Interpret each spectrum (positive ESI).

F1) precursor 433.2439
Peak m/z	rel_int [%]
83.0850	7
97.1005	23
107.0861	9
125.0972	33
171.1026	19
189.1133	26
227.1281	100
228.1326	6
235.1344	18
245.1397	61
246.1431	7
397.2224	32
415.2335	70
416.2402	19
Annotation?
Tentative composition C21H37O9+. It comes off at 3.6 min.
Peak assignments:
  83.0850 C6H11+
  97.1005 C7H13+
  107.0861 C8H11+
  125.0972 C8H13O+
  171.1026 C9H15O3+
  189.1133 C9H17O4+
  227.1281 C12H19O4+
  245.1397 C12H21O5+
  397.2224 C21H33O7+
  415.2335 C21H35O8+
  416.2402 C21H36O8+•

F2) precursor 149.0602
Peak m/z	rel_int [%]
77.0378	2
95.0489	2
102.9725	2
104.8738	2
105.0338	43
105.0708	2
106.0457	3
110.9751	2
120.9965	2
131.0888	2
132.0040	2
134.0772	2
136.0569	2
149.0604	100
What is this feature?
Likely formula C9H8O2 ([M+H]+, ion C9H9O2+). Estimated probability 0.91. It comes off at 3.6 min.
Structure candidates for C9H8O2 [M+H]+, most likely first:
  Vinyl benzoate, C=COC(=O)c1ccccc1, p=30%
  Cinnamic acid, O=C(O)C=Cc1ccccc1, p=6%
  something else, p=64%
Peak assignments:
  77.0378 C6H5+
  95.0489 C6H7O+
  105.0338 C7H5O+
  105.0708 C8H9+
  149.0604 C9H9O2+ (precursor)

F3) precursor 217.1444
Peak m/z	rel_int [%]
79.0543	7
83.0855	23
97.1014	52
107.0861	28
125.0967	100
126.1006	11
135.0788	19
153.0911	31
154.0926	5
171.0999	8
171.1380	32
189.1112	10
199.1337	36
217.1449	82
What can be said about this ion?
Composition C11H21O4+; not identified further. Estimated probability 1.00. It comes off at 3.7 min.
Peak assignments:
  79.0543 C6H7+
  83.0855 C6H11+
  97.1014 C7H13+
  107.0861 C8H11+
  125.0967 C8H13O+
  153.0911 C9H13O2+
  171.1380 C10H19O2+
  199.1337 C11H19O3+
  217.1449 C11H21O4+ (precursor)

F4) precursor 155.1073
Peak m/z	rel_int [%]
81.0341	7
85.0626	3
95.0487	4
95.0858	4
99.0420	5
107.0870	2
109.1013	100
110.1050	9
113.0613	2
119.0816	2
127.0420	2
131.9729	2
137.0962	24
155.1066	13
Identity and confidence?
Likely formula C9H14O2 ([M+H]+, ion C9H15O2+). Estimated probability 0.98. It comes off at 3.7 min.
Structure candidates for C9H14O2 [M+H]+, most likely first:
  2-nonen-4-olide, CCCCCC1C=CC(=O)O1, p=43%
  2-butan-2-yl-2,3-dihydropyran-6-one, CCC(C)C1CC=CC(=O)O1, p=5%
  2-butyl-3-methyl-2H-furan-5-one, CCCCC1OC(=O)C=C1C, p=3%
  something else, p=49%
Peak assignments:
  81.0341 C5H5O+
  95.0487 C6H7O+
  109.1013 C8H13+
  137.0962 C9H13O+
  155.1066 C9H15O2+ (precursor)

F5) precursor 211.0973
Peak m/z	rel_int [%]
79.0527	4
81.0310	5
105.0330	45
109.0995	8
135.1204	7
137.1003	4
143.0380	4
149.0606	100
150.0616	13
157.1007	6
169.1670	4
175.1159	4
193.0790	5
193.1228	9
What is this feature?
Likely formula C11H14O4 ([M+H]+, ion C11H15O4+). Estimated probability 0.95. It comes off at 3.7 min.
Structure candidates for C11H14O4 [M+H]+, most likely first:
  2-(2-Hydroxyethoxy)ethyl benzoate, O=C(OCCOCCO)c1ccccc1, p=38%
  2-(methoxymethoxy)ethyl benzoate, COCOCCOC(=O)c1ccccc1, p=25%
  something else, p=37%
Peak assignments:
  105.0330 C7H5O+
  149.0606 C9H9O2+

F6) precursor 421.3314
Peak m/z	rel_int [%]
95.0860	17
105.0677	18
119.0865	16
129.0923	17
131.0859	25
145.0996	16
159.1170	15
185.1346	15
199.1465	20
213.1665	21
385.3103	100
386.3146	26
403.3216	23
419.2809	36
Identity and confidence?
Composition C26H45O4+; not identified further. Estimated probability 1.00. It comes off at 3.8 min.
Structure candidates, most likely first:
  Obeticholic acid, CCC1C(O)C2C3CCC(C(C)CCC(=O)O)C3(C)CCC2C2(C)CCC(O)CC12 as [M+H]+, p=10%
  COC(=O)CCC(C)C1CCC2C3C(CCC12C)C1(C)CCC(O)CC1CC3(C)O as [M+H]+, p=6%
  CCOC(=O)CCC(C)C1CCC2C3CCC4CC(O)CCC4(C)C3CC(O)C12C as [M+H]+, p=4%
  CC(CCC(O)CCO)C1CCC2C3C(O)CC4CC(O)CCC4(C)C3CC(O)C12C as [M+H-H2O]+, p=3%
  something else, p=77%
Peak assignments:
  95.0860 C7H11+
  119.0865 C9H11+
  131.0859 C10H11+
  159.1170 C12H15+
  385.3103 C26H41O2+
  403.3216 C26H43O3+

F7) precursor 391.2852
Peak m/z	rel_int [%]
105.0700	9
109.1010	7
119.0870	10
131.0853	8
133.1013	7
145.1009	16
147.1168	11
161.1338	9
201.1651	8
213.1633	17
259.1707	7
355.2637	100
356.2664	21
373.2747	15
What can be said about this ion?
Composition C24H39O4+; not identified further. Likely class: Steroids and steroid derivatives. Estimated probability 1.00. It comes off at 3.9 min.
Peak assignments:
  105.0700 C8H9+
  109.1010 C8H13+
  131.0853 C10H11+
  133.1013 C10H13+
  145.1009 C11H13+
  147.1168 C11H15+
  213.1633 C16H21+
  259.1707 C17H23O2+
  355.2637 C24H35O2+
  373.2747 C24H37O3+

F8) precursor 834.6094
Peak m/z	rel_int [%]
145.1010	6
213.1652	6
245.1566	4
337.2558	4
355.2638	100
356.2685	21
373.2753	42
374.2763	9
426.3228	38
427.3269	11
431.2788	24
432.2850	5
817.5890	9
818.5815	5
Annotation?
Composition C48H84NO10+; not identified further. Likely class: Steroids and steroid derivatives. Estimated probability 0.97. It comes off at 3.9 min.
Peak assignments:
  145.1010 C11H13+
  355.2638 C24H35O2+
  373.2753 C24H37O3+
  426.3228 C24H44NO5+
  431.2788 C26H39O5+
  818.5815 C47H80NO10+

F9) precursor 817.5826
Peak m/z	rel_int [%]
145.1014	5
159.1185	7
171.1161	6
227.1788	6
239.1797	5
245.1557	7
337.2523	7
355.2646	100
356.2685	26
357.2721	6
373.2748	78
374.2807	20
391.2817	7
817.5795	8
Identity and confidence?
Composition C48H81O10+; not identified further. Estimated probability 1.00. It comes off at 3.9 min.
Structure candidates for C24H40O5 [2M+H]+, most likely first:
  cholic acid, CC(CCC(=O)O)C1CCC2C3C(O)CC4CC(O)CCC4(C)C3CC(O)C12C, p=30%
  something else, p=70%
Peak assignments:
  145.1014 C11H13+
  171.1161 C13H15+
  227.1788 C17H23+
  239.1797 C18H23+
  337.2523 C24H33O+
  355.2646 C24H35O2+
  373.2748 C24H37O3+
  817.5795 C48H81O10+ (precursor)

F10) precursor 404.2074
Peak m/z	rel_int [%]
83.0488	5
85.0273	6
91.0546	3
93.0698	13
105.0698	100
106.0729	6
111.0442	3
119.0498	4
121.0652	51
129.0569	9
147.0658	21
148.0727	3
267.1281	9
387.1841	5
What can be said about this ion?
Likely formula C22H26O6 ([M+NH4]+, ion C22H30NO6+). Estimated probability 0.94. It comes off at 4.0 min.
Structure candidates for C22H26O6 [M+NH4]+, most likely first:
  Cc1ccc(C2OC3COC(c4ccc(C)cc4)OC3C(C(O)CO)O2)cc1, p=47%
  Cc1ccc(C2OCC(C(O)C(O)C3COC(c4ccc(C)cc4)O3)O2)cc1, p=9%
  Cc1ccccc1C1OC2COC(c3ccccc3C)OC2C(C(O)CO)O1, p=4%
  Cc1ccc(C2OCC(C3OC(c4ccc(C)cc4)OC3C(O)CO)O2)cc1, p=3%
  something else, p=37%
Peak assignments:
  83.0488 C5H7O+
  93.0698 C7H9+
  105.0698 C8H9+
  121.0652 C8H9O+
  147.0658 C6H11O4+

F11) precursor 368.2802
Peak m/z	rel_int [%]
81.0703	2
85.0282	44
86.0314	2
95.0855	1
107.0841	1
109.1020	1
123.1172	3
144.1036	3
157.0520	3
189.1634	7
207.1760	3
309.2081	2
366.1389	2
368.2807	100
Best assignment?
Lipid: CAR 14:2 (C21H37NO4, [M+H]+). It comes off at 4.1 min.
Peak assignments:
  85.0282 C4H5O2+
  123.1172 C9H15+
  189.1634 C14H21+
  368.2807 C21H38NO4+ (precursor)

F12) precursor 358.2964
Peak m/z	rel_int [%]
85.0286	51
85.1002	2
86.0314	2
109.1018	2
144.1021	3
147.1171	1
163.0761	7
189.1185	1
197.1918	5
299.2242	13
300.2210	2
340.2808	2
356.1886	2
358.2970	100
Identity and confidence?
[M+H]+ of CAR 13:0, C20H39NO4 (rule-based lipid annotation). It comes off at 4.3 min.
Peak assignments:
  85.0286 C4H5O2+
  144.1021 C7H14NO2+
  163.0761 C10H11O2+
  358.2970 C20H40NO4+ (precursor)

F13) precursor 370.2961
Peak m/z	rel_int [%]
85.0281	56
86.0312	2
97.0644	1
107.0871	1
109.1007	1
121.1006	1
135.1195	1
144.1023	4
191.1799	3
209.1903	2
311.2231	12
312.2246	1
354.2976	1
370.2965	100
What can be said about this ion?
Fragments are those of a acylcarnitine. Mass fits CAR 14:1, C21H39NO4, as [M+H]+. It comes off at 4.4 min.
Peak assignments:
  85.0281 C4H5O2+
  144.1023 C7H14NO2+
  191.1799 C14H23+
  209.1903 C14H25O+
  311.2231 C18H31O4+
  370.2965 C21H40NO4+ (precursor)

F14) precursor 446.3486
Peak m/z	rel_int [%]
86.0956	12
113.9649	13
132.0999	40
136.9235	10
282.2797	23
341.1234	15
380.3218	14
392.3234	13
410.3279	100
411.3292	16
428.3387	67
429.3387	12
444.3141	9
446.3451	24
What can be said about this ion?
Composition C24H48NO6+; not identified further. Estimated probability 0.91. It comes off at 4.8 min.
Peak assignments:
  86.0956 C5H12N+
  282.2797 C18H36NO+
  410.3279 C24H44NO4+
  428.3387 C24H46NO5+
  446.3451 C24H48NO6+ (precursor)

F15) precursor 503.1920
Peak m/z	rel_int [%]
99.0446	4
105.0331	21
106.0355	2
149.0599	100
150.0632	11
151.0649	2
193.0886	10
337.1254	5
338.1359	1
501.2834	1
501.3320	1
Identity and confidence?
Likely formula C26H30O10 ([M+H]+, ion C26H31O10+). Estimated probability 0.98. It comes off at 4.8 min.
Structure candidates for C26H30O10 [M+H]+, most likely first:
  O=C(CCC(=O)OCCOCCOC(=O)c1ccccc1)OCCOCCOC(=O)c1ccccc1 (in silico), p=22%
  something else, p=78%
Peak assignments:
  99.0446 C5H7O2+
  105.0331 C7H5O+
  149.0599 C9H9O2+

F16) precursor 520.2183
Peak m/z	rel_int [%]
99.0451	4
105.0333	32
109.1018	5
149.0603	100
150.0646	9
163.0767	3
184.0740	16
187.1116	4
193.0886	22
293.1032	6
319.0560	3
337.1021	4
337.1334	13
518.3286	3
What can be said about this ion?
Composition C26H34NO10+; not identified further. Estimated probability 0.99. It comes off at 4.9 min.
Peak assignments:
  105.0333 C7H5O+
  109.1018 C8H13+
  149.0603 C9H9O2+
  184.0740 C9H12O4+•
  193.0886 C14H11N+•
  293.1032 C15H17O6+

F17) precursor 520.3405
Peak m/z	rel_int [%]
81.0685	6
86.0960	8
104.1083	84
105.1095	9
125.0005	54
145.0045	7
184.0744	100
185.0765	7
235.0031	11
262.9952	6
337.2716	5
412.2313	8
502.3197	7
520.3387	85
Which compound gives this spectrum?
lysophosphatidylcholine; LPC 18:2; C26H50NO7P; [M+H]+. It comes off at 4.9 min.
Peak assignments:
  86.0960 C5H12N+
  125.0005 C2H6O4P+
  145.0045 C5H6O3P+
  184.0744 C5H15NO4P+
  520.3387 C26H51NO7P+ (precursor)

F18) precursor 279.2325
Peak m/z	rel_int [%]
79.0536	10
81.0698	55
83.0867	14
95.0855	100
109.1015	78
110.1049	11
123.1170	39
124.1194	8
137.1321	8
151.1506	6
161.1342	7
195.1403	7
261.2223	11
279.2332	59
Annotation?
Composition C18H31O2+; not identified further. Likely class: Fatty Acyls. Estimated probability 1.00. It comes off at 5.0 min.
Peak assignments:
  79.0536 C6H7+
  81.0698 C6H9+
  95.0855 C7H11+
  109.1015 C8H13+
  123.1170 C9H15+
  137.1321 C10H17+
  261.2223 C18H29O+
  279.2332 C18H31O2+ (precursor)

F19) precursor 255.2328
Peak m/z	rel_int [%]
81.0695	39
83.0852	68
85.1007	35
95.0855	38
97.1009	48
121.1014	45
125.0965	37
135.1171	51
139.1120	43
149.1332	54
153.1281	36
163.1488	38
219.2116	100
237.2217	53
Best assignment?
Composition C16H31O2+; not identified further. Estimated probability 1.00. It comes off at 5.1 min.
Peak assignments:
  81.0695 C6H9+
  83.0852 C6H11+
  85.1007 C6H13+
  95.0855 C7H11+
  97.1009 C7H13+
  121.1014 C9H13+
  125.0965 C8H13O+
  135.1171 C10H15+
  139.1120 C9H15O+
  153.1281 C10H17O+
  219.2116 C16H27+
  237.2217 C16H29O+

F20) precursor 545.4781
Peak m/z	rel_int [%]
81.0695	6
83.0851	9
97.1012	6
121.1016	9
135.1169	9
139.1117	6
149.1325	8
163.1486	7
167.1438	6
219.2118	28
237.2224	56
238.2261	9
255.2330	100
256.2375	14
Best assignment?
Composition C32H65O6+; not identified further. Likely class: Fatty Acyls. Estimated probability 0.99. It comes off at 5.1 min.
Peak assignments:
  81.0695 C6H9+
  83.0851 C6H11+
  97.1012 C7H13+
  121.1016 C9H13+
  135.1169 C10H15+
  139.1117 C9H15O+
  149.1325 C11H17+
  163.1486 C12H19+
  167.1438 C11H19O+
  219.2118 C16H27+
  237.2224 C16H29O+
  255.2330 C16H31O2+

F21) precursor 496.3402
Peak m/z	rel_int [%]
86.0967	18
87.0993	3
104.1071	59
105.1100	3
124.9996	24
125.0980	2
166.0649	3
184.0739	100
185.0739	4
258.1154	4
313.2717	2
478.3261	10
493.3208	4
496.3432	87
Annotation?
Level 3: LPC 16:0 | C24H50NO7P | [M+H]+. It comes off at 5.2 min.
Peak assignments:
  86.0967 C5H12N+
  104.1071 C5H14NO+
  124.9996 C2H6O4P+
  184.0739 C5H15NO4P+

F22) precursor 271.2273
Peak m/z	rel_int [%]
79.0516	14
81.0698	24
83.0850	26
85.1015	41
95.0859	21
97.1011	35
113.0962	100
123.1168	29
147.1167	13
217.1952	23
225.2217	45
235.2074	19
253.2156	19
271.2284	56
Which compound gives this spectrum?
Composition C16H31O3+; not identified further. Estimated probability 1.00. It comes off at 5.3 min.
Peak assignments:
  81.0698 C6H9+
  83.0850 C6H11+
  85.1015 C6H13+
  95.0859 C7H11+
  97.1011 C7H13+
  113.0962 C7H13O+
  123.1168 C9H15+
  147.1167 C11H15+
  217.1952 C16H25+
  225.2217 C15H29O+
  253.2156 C16H29O2+
  271.2284 C16H31O3+ (precursor)

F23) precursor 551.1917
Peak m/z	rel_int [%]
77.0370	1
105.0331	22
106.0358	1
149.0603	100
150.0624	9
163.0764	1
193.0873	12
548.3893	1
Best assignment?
Composition C30H31O10+; not identified further. Likely class: Benzene and substituted derivatives. Estimated probability 0.99. It comes off at 5.3 min.
Peak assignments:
  105.0331 C7H5O+
  149.0603 C9H9O2+

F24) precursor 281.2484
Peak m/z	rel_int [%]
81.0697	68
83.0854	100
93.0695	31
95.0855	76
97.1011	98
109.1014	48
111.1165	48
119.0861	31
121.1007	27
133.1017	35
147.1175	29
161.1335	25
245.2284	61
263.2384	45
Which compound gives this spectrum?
Composition C18H33O2+; not identified further. Estimated probability 1.00. It comes off at 5.4 min.
Peak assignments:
  81.0697 C6H9+
  83.0854 C6H11+
  93.0695 C7H9+
  95.0855 C7H11+
  97.1011 C7H13+
  109.1014 C8H13+
  111.1165 C8H15+
  119.0861 C9H11+
  121.1007 C9H13+
  133.1017 C10H13+
  147.1175 C11H15+
  263.2384 C18H31O+

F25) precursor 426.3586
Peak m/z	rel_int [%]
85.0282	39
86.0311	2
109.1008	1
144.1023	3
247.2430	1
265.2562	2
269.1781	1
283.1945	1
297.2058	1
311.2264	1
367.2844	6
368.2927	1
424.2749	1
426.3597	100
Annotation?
Lipid CAR 18:1 (C25H47NO4, [M+H]+), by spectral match. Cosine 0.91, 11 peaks. It comes off at 5.5 min.
Peak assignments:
  85.0282 C4H5O2+
  109.1008 C8H13+
  144.1023 C7H14NO2+
  247.2430 C18H31+
  367.2844 C22H39O4+
  426.3597 C25H48NO4+ (precursor)

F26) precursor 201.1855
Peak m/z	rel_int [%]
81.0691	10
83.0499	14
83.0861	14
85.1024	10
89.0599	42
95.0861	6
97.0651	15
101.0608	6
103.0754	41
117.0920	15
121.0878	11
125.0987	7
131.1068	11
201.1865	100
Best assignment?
Composition C12H25O2+; not identified further. Likely class: Fatty Acyls. Estimated probability 1.00. It comes off at 5.6 min.
Peak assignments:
  81.0691 C6H9+
  83.0499 C5H7O+
  83.0861 C6H11+
  95.0861 C7H11+
  97.0651 C6H9O+
  101.0608 C5H9O2+
  103.0754 C5H11O2+
  117.0920 C6H13O2+
  131.1068 C7H15O2+
  201.1865 C12H25O2+ (precursor)

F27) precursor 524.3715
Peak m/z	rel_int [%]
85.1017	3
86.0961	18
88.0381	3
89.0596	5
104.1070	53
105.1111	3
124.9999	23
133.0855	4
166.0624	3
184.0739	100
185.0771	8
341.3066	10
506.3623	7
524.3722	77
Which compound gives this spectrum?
Lipid: LPC 18:0 (C26H54NO7P, [M+H]+). It comes off at 5.8 min.
Peak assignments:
  86.0961 C5H12N+
  104.1070 C5H14NO+
  124.9999 C2H6O4P+
  184.0739 C5H15NO4P+
  341.3066 C21H41O3+
  506.3623 C26H53NO6P+
  524.3722 C26H55NO7P+ (precursor)

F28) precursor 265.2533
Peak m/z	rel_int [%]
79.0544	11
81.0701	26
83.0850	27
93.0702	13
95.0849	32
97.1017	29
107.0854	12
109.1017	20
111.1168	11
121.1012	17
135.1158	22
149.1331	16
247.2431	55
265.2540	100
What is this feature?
Composition C18H33O+; not identified further. Estimated probability 1.00. It comes off at 5.8 min.
Peak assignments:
  79.0544 C6H7+
  81.0701 C6H9+
  83.0850 C6H11+
  93.0702 C7H9+
  95.0849 C7H11+
  97.1017 C7H13+
  107.0854 C8H11+
  109.1017 C8H13+
  111.1168 C8H15+
  121.1012 C9H13+
  149.1331 C11H17+
  247.2431 C18H31+
  265.2540 C18H33O+ (precursor)

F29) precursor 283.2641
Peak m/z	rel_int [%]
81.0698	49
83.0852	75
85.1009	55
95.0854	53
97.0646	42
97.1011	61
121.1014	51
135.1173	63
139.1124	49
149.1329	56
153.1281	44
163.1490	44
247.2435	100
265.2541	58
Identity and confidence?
Composition C18H35O2+; not identified further. Estimated probability 1.00. It comes off at 5.8 min.
Peak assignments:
  81.0698 C6H9+
  83.0852 C6H11+
  85.1009 C6H13+
  95.0854 C7H11+
  97.0646 C6H9O+
  97.1011 C7H13+
  121.1014 C9H13+
  135.1173 C10H15+
  139.1124 C9H15O+
  149.1329 C11H17+
  153.1281 C10H17O+
  247.2435 C18H31+
  265.2541 C18H33O+

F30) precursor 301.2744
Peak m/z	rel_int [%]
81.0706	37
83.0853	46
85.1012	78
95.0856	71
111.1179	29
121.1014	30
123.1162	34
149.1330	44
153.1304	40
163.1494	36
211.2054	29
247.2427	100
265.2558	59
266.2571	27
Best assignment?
Likely formula C18H36O3 ([M+H]+, ion C18H37O3+). Likely class: Fatty Acyls. Estimated probability 0.96. It comes off at 5.9 min.
Peak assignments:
  81.0706 C6H9+
  83.0853 C6H11+
  85.1012 C6H13+
  95.0856 C7H11+
  111.1179 C8H15+
  121.1014 C9H13+
  123.1162 C9H15+
  149.1330 C11H17+
  211.2054 C14H27O+
  247.2427 C18H31+

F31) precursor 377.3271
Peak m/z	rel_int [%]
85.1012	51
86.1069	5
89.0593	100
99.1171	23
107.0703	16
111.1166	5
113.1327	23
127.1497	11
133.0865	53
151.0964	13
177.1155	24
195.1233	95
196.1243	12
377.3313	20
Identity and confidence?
Likely formula C21H44O5 ([M+H]+, ion C21H45O5+). Estimated probability 0.98. It comes off at 6.0 min.
Structure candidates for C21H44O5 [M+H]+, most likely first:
  2-[2-[2-(2-tridecoxyethoxy)ethoxy]ethoxy]ethanol, CCCCCCCCCCCCCOCCOCCOCCOCCO, p=43%
  2-[2-[2-[2-(11-methyldodecoxy)ethoxy]ethoxy]ethoxy]ethanol, CC(C)CCCCCCCCCCOCCOCCOCCOCCO, p=5%
  something else, p=52%
Peak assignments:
  85.1012 C6H13+
  99.1171 C7H15+
  107.0703 C4H11O3+
  111.1166 C8H15+
  113.1327 C8H17+
  151.0964 C6H15O4+
  195.1233 C8H19O5+

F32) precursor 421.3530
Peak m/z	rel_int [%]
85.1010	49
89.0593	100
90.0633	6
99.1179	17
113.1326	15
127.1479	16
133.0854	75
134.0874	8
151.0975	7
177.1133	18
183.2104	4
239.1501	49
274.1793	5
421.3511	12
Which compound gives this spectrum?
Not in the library, but it fragments like Laureth-5 (CCCCCCCCCCCCOCCOCCOCCOCCOCCO) offset by +14.0157 = +CH2. 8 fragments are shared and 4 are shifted. Formula C23H48O6, [M+H]+. Suggests one more CH2 (methylated form or homolog). The link is tentative. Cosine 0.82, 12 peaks. It comes off at 6.0 min.
Peak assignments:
  85.1010 C6H13+
  99.1179 C7H15+
  113.1326 C8H17+
  127.1479 C9H19+
  151.0975 C6H15O4+
  183.2104 C13H27+
  239.1501 C10H23O6+
  421.3511 C23H49O6+ (precursor)

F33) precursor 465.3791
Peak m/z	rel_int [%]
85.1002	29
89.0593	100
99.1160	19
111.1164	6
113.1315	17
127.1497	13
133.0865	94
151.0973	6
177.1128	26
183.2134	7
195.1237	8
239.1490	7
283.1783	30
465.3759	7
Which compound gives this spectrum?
Likely formula C25H52O7 ([M+H]+, ion C25H53O7+). Estimated probability 0.97. It comes off at 6.1 min.
Structure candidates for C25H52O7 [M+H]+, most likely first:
  CCCCCCCCCCCCCOCCOCCOCCOCCOCCOCCO, p=30%
  CC(C)CCCCCCCCCCOCCOCCOCCOCCOCCOCCO, p=5%
  something else, p=65%
Peak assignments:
  99.1160 C7H15+
  111.1164 C8H15+
  151.0973 C6H15O4+
  195.1237 C8H19O5+
  239.1490 C10H23O6+
  465.3759 C25H53O7+ (precursor)

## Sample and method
Organism: Homo sapiens
Instrument: maXis
Preparation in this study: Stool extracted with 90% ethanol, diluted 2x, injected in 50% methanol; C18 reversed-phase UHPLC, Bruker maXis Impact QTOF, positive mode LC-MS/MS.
Treatment: antibiotic use: <1 month
Extract: 90% ethanol
Cesarean delivery: No
Clinical group: rotavirus vaccine non-responder
Material: stool
Study: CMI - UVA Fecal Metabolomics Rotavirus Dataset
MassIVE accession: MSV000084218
